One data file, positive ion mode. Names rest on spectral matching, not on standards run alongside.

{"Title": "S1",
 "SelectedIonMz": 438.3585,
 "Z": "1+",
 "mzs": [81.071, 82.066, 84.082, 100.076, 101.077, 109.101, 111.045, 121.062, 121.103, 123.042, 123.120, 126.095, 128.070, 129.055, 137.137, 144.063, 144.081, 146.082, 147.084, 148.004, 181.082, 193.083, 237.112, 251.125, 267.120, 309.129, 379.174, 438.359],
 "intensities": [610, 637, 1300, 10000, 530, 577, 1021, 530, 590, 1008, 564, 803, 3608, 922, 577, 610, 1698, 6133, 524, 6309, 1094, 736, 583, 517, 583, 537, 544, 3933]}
Ion formula C26H48NO4+; adduct and structure open. (p = 0.96). Retention 539 s.
Fragment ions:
  438.359: C26H48NO4+ (precursor)
  237.112: C13H17O4+
  146.082: C6H12NO3+
  144.081: C10H10N+
  129.055: C6H9O3+
  128.070: C6H10NO2+
  111.045: C6H7O2+
  109.101: C8H13+
  100.076: C5H10NO+
  84.082: C5H10N+
  82.066: C5H8N+

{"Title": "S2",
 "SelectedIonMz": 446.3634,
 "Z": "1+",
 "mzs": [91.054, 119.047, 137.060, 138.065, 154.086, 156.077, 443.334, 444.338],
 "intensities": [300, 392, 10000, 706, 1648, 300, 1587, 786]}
C28H48NO3+; most likely C28H47NO3 as [M+H]+. No structure assigned. Class: Phenols. (p = 0.94). Retention 540 s.
Fragment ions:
  154.086: C8H12NO2+
  137.060: C8H9O2+

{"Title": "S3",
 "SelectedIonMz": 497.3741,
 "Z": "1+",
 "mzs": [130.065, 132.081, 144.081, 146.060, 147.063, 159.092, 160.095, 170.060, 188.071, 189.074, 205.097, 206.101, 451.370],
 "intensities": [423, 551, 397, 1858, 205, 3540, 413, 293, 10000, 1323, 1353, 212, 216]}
Ion formula C31H49N2O3+; adduct and structure open. Class: Carboxylic acids and derivatives. (p = 1.00). Retention 546 s.
Fragment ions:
  205.097: C11H13N2O2+
  188.071: C11H10NO2+
  159.092: C10H11N2+
  146.060: C9H8NO+
  132.081: C9H10N+
  130.065: C9H8N+

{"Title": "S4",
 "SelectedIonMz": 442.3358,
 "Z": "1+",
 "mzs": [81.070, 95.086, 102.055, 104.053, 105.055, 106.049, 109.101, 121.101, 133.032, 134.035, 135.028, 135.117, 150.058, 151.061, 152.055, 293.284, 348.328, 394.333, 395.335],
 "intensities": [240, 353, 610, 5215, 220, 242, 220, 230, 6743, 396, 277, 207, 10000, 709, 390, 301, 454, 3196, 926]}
Lipid FA 20:1 amide of methionine (C25H47NO3S, [M+H]+), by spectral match. Class: N-acyl amide. Retention 548 s.
Fragment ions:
  394.333: C24H44NO3+ (loss of CH4S)
  293.284: C20H37O+
  150.058: C5H12NO2S+
  135.117: C10H15+
  133.032: C5H9O2S+
  121.101: C9H13+
  109.101: C8H13+
  104.053: C4H10NS+
  102.055: C4H8NO2+
  95.086: C7H11+
  81.070: C6H9+

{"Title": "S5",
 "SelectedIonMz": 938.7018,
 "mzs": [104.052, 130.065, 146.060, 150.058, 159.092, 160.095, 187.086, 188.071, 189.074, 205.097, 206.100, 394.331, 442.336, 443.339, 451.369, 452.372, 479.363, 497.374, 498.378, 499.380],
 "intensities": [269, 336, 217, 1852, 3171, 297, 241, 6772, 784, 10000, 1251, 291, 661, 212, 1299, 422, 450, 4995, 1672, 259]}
Unknown. Retention 549 s.

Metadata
Mass spectrometer: maXis
Run type: standard
Material: synthetic N-acyl amide mixture from C20:1 fatty acid
Method: LC-MS/MS positive mode, maXis Q-ToF
Study: Synthetic mixtures of acyl amides
